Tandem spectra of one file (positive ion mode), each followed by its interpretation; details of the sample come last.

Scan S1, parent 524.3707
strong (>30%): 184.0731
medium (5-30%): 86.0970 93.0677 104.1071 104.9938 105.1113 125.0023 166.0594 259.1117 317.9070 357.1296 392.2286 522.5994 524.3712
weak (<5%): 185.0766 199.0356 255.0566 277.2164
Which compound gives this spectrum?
lysophosphatidylcholine; LPC 18:0; C26H54NO7P; [M+H]+. Elutes at 398 s.
Peaks:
- 86.0970 = C5H12N+
- 104.1071 = C5H14NO+
- 184.0731 = C5H15NO4P+
- 277.2164 = C18H29O2+
- 524.3712 = C26H55NO7P+ (precursor)

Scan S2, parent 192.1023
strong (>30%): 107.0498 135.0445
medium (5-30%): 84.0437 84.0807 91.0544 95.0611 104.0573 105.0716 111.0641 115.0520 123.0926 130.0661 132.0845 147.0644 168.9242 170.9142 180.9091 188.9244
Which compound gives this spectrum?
Composition C11H14NO2+; not identified further. Possibly formed in the source. Elutes at 133 s.
Peaks:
- 84.0437 = C4H6NO+ (C7H8O lost)
- 84.0807 = C5H10N+ (C6H4O2 lost)
- 91.0544 = C7H7+ (C4H7NO2 lost)
- 107.0498 = C7H7O+ (C4H7NO lost)
- 130.0661 = C9H8N+ (C2H6O2 lost)
- 135.0445 = C8H7O2+ (C3H7N lost)

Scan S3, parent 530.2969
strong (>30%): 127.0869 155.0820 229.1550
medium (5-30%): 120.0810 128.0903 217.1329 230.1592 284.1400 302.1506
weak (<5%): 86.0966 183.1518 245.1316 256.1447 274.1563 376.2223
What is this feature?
Likely formula C27H39N5O6 ([M+H]+, ion C27H40N5O6+). Likely class: Polypeptides. Elutes at 170 s.
Ranked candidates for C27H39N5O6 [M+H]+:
- CCC(C)C(NC(=O)C1CCCN1C(=O)C(Cc1ccccc1)NC(=O)C1CCCN1C(=O)CN)C(=O)O: 49%
- CC(C)CC(NC(=O)C1CCCN1C(=O)C(Cc1ccccc1)NC(=O)C1CCCN1C(=O)CN)C(=O)O: 21%
- other: 30%
Peaks:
- 120.0810 = C8H10N+
- 127.0869 = C6H11N2O+
- 155.0820 = C7H11N2O2+
- 229.1550 = C11H21N2O3+
- 256.1447 = C15H18N3O+
- 284.1400 = C16H18N3O2+
- 302.1506 = C16H20N3O3+
- 376.2223 = C20H30N3O4+ (C7H10N2O2 lost)

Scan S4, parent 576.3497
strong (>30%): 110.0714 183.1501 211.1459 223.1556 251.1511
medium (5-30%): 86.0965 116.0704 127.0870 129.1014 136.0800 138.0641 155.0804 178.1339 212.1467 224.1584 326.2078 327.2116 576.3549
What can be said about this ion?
Likely formula C28H45N7O6 ([M+H]+, ion C28H46N7O6+). Likely class: Polypeptides. Elutes at 152 s.
Ranked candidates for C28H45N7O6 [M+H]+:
- CC(C)CC(NC(=O)C1CCCN1C(=O)C(CC(C)C)NC(=O)C(N)Cc1cnc[nH]1)C(=O)N1CCCC1C(=O)O: 13%
- CCC(C)C(NC(=O)C1CCCN1C(=O)C(NC(=O)C(N)Cc1cnc[nH]1)C(C)CC)C(=O)N1CCCC1C(=O)O (in silico): 4%
- CCC(C)C(NC(=O)C(N)Cc1cnc[nH]1)C(=O)N1CCCC1C(=O)NC(CC(C)C)C(=O)N1CCCC1C(=O)O (in silico): 3%
- other: 80%
Peaks:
- 86.0965 = C5H12N+
- 110.0714 = C5H8N3+
- 116.0704 = C5H10NO2+
- 127.0870 = C6H11N2O+
- 155.0804 = C5H9N5O+•
- 178.1339 = C10H16N3+
- 183.1501 = C10H19N2O+
- 223.1556 = C11H19N4O+
- 251.1511 = C12H19N4O2+
- 576.3549 = C28H46N7O6+ (precursor)

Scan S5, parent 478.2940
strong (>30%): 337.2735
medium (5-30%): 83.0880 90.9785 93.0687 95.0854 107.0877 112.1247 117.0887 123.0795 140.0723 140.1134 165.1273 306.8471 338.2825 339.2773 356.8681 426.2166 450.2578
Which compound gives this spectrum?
Level 3: LPE 18:2 | C23H44NO7P | [M+H]+. Double-bond position and branching are not determined. Elutes at 351 s.
Peaks:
- 95.0854 = C7H11+
- 165.1273 = C11H17O+
- 337.2735 = C21H37O3+ (C2H8NO4P lost)
- 338.2825 = C17H41NO3P+ (C6H4O4 lost)

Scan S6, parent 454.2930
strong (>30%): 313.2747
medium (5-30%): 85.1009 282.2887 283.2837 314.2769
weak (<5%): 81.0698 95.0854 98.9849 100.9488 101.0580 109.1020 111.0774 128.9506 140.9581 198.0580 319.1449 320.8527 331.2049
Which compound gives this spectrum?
LPE 16:0, C21H44NO7P, [M+H]+; lysophosphatidylethanolamine by its class-specific fragments. Elutes at 370 s.
Peaks:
- 85.1009 = C6H13+
- 140.9581 = CH2O6P+
- 313.2747 = C19H37O3+ (C2H8NO4P lost)

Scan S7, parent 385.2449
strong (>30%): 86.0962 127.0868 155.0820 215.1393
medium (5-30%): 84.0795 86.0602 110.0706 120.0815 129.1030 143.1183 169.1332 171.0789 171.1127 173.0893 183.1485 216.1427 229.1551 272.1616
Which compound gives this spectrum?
Likely formula C18H32N4O5 ([M+H]+, ion C18H33N4O5+). Likely class: Polypeptides. Elutes at 147 s.
Ranked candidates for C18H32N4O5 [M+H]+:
- CC(C)CC(N)C(=O)NCC(=O)N1CCCC1C(=O)NC(C(=O)O)C(C)C (in silico): 9%
- CCC(C)C(N)C(=O)NCC(=O)N1CCCC1C(=O)NC(C(=O)O)C(C)C (in silico): 6%
- other: 85%
Peaks:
- 86.0602 = C4H8NO+
- 86.0962 = C5H12N+
- 110.0706 = C5H8N3+
- 120.0815 = C8H10N+
- 127.0868 = C6H11N2O+
- 129.1030 = C6H13N2O+
- 143.1183 = C7H15N2O+
- 155.0820 = C7H11N2O2+
- 169.1332 = C9H17N2O+
- 171.1127 = C8H15N2O2+
- 183.1485 = C10H19N2O+
- 215.1393 = C10H19N2O3+ (C8H14N2O2 lost)
- 229.1551 = C11H21N2O3+ (C7H12N2O2 lost)
- 272.1616 = C12H22N3O4+ (C6H11NO lost)

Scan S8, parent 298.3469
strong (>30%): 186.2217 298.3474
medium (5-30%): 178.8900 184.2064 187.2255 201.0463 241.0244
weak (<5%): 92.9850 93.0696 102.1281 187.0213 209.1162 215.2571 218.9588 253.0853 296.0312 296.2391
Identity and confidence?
Composition C20H44N+; not identified further. Likely class: Organonitrogen compounds. Elutes at 349 s.
Peaks:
- 102.1281 = C6H16N+ (C14H28 lost)
- 184.2064 = C12H26N+ (C8H18 lost)
- 186.2217 = C12H28N+ (C8H16 lost)
- 298.3474 = C20H44N+ (precursor)

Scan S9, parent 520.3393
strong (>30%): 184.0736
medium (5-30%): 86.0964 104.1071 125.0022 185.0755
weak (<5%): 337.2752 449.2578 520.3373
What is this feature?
lysophosphatidylcholine; LPC 18:2; C26H50NO7P; [M+H]+. Elutes at 360 s.
Peaks:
- 86.0964 = C5H12N+
- 104.1071 = C5H14NO+
- 184.0736 = C5H15NO4P+
- 520.3373 = C26H51NO7P+ (precursor)

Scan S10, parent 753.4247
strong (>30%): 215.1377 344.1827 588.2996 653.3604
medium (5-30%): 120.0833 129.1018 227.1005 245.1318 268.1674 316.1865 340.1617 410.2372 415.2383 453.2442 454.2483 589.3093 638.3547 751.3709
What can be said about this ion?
Formula C42H53FN8O4 ([M+H]+), rings plus double bonds: 20. No structure assigned. Elutes at 167 s.
Peaks:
- 129.1018 = C6H13N2O+
- 245.1318 = C19H17+
- 316.1865 = C12H24N6O4+•
- 454.2483 = C29H32N3O2+

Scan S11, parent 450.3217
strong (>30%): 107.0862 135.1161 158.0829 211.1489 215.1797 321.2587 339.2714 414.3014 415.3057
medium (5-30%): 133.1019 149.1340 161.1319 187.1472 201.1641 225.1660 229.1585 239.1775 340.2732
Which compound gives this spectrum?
C26H43NO5, seen as [M+H]+. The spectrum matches glycodeoxycholic acid, CC(CCC(=O)NCC(=O)O)C1CCC2C3CCC4CC(O)CCC4(C)C3CC(O)C12C (MSI level 2). (Lipids and lipid-like molecules > Steroids and steroid derivatives). Elutes at 306 s.
Peaks:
- 107.0862 = C8H11+
- 133.1019 = C10H13+
- 135.1161 = C10H15+
- 161.1319 = C12H17+
- 201.1641 = C15H21+
- 211.1489 = C16H19+
- 215.1797 = C16H23+
- 229.1585 = C16H21O+
- 321.2587 = C24H33+ (C2H11NO5 lost)
- 414.3014 = C26H40NO3+ (2 H2O lost)

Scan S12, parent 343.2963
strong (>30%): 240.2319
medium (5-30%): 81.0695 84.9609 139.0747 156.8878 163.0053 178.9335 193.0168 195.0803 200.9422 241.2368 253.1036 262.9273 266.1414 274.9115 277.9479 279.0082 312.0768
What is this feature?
Composition C19H39N2O3+; not identified further. Likely class: Carboxylic acids and derivatives. Elutes at 274 s.
Peaks:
- 81.0695 = C6H9+
- 139.0747 = C8H11O2+
- 240.2319 = C15H30NO+ (C4H9NO2 lost)

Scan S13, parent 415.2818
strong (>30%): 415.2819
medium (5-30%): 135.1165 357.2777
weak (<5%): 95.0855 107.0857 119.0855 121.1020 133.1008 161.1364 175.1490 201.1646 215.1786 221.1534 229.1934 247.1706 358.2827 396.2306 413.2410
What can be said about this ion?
Composition C24H40NaO4+; not identified further. Likely class: Steroids and steroid derivatives. Possibly formed in the source. Elutes at 357 s.
Peaks:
- 95.0855 = C7H11+
- 107.0857 = C8H11+
- 119.0855 = C9H11+
- 121.1020 = C9H13+
- 133.1008 = C10H13+
- 135.1165 = C10H15+
- 175.1490 = C13H19+
- 201.1646 = C15H21+
- 221.1534 = C14H21O2+ (C10H19NaO2 lost)
- 247.1706 = C16H23O2+ (C8H17NaO2 lost)
- 415.2819 = C24H40NaO4+ (precursor)

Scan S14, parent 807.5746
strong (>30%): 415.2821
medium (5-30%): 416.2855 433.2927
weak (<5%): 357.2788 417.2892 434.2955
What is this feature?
Composition C48H80NaO8+; not identified further. Likely class: Steroids and steroid derivatives. Elutes at 354 s.
Peaks:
- 357.2788 = C24H37O2+
- 415.2821 = C24H40NaO4+
- 433.2927 = C24H42NaO5+

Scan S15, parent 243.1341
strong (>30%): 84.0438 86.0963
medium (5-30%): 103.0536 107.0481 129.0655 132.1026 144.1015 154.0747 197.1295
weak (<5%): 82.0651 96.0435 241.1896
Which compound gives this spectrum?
Composition C11H19N2O4+; not identified further. Likely class: Carboxylic acids and derivatives. Elutes at 150 s.
Peaks:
- 82.0651 = C5H8N+ (C6H11NO4 lost)
- 84.0438 = C4H6NO+ (C7H13NO3 lost)
- 86.0963 = C5H12N+ (C6H7NO4 lost)
- 103.0536 = C8H7+ (C3H12N2O4 lost)
- 129.0655 = C5H9N2O2+ (C6H10O2 lost)
- 132.1026 = C6H14NO2+ (C5H5NO2 lost)
- 144.1015 = C7H14NO2+ (C4H5NO2 lost)
- 197.1295 = C10H17N2O2+ (CH2O2 lost)

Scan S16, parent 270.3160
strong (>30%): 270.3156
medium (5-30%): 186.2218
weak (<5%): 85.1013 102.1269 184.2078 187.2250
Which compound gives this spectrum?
Composition C18H40N+; not identified further. Likely class: Organonitrogen compounds. Elutes at 325 s.
Peaks:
- 102.1269 = C6H16N+ (C12H24 lost)
- 186.2218 = C12H28N+ (C6H12 lost)
- 270.3156 = C18H40N+ (precursor)

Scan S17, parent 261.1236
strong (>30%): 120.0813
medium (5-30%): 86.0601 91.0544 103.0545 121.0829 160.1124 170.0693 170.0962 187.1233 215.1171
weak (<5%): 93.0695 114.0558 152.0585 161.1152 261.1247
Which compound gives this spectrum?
Composition C14H17N2O3+; not identified further. Elutes at 151 s.
Peaks:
- 86.0601 = C4H8NO+ (C10H9NO2 lost)
- 91.0544 = C7H7+ (C7H10N2O3 lost)
- 103.0545 = C8H7+ (C6H10N2O3 lost)
- 114.0558 = C5H8NO2+ (C9H9NO lost)
- 120.0813 = C8H10N+ (C6H7NO3 lost)
- 160.1124 = C11H14N+ (C3H3NO3 lost)
- 170.0693 = C7H10N2O3+•
- 170.0962 = C12H12N+ (C2H5NO3 lost)
- 187.1233 = C12H15N2+ (C2H2O3 lost)
- 261.1247 = C14H17N2O3+ (precursor)

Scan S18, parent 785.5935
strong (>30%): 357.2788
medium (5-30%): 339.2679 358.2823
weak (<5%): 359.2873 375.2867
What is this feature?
Composition C48H81O8+; not identified further. Likely class: Steroids and steroid derivatives. Elutes at 353 s.
Ranked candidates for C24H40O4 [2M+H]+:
- Deoxycholic acid, CC(CCC(=O)O)C1CCC2C3CCC4CC(O)CCC4(C)C3CC(O)C12C: 30%
- ChenoDeoxyCholic acid, CC(CCC(=O)O)C1CCC2C3C(O)CC4CC(O)CCC4(C)C3CCC12C: 13%
- Hyodeoxycholic acid, CC(CCC(=O)O)C1CCC2C3CC(O)C4CC(O)CCC4(C)C3CCC12C: 5%
- CC(CCC(=O)O)C1CCC2C3CCC4CC(O)CCC4(C)C3C(O)CC12C: 4%
- 1beta,3alpha-Dihydroxy-5beta-cholan-24-oic Acid, CC(CCC(=O)O)C1CCC2C3CCC4CC(O)CC(O)C4(C)C3CCC12C: 3%
- other: 45%
Peaks:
- 339.2679 = C24H35O+
- 357.2788 = C24H37O2+

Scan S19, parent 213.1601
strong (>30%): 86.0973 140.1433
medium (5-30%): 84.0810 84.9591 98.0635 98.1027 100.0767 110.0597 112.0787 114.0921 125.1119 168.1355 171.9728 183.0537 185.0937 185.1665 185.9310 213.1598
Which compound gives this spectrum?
Composition C11H21N2O2+; not identified further. Likely class: Carboxylic acids and derivatives. Elutes at 174 s.
Ranked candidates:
- 3-[(2S)-butan-2-yl]-6-propan-2-ylpiperazine-2,5-dione, CCC(C)C1NC(=O)C(C(C)C)NC1=O as [M+H]+: 6%
- Valylleucine, CC(C)CC(NC(=O)C(N)C(C)C)C(=O)O as [M+H-H2O]+: 4%
- other: 90%
Peaks:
- 84.0810 = C5H10N+ (C6H11NO2 lost)
- 86.0973 = C5H12N+ (C6H9NO2 lost)
- 100.0767 = C5H10NO+ (C6H11NO lost)
- 110.0597 = C6H8NO+ (C5H13NO lost)
- 114.0921 = C6H12NO+ (C5H9NO lost)
- 140.1433 = C9H18N+ (C2H3NO2 lost)
- 213.1598 = C11H21N2O2+ (precursor)

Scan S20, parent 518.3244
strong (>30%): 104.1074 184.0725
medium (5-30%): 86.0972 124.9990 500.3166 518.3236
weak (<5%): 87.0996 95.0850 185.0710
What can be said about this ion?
Level 3: LPC 18:3 | C26H48NO7P | [M+H]+. Elutes at 339 s.
Peaks:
- 86.0972 = C5H12N+
- 104.1074 = C5H14NO+
- 124.9990 = C2H6O4P+
- 184.0725 = C9H12O4+•
- 500.3166 = C26H47NO6P+ (H2O lost)
- 518.3236 = C26H49NO7P+ (precursor)

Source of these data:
Source given for the study: multiple bacteria species
Instrument: maXis
Sample metadata: extract: methanol; method: polar C18 reverse phase, positive ESI, maXis Q-ToF; medium: fecal culture medium with bile salts; material: bacterial culture; time: 72 h anaerobic incubation; strain: Lachnospiraceae sp. ICM7
Data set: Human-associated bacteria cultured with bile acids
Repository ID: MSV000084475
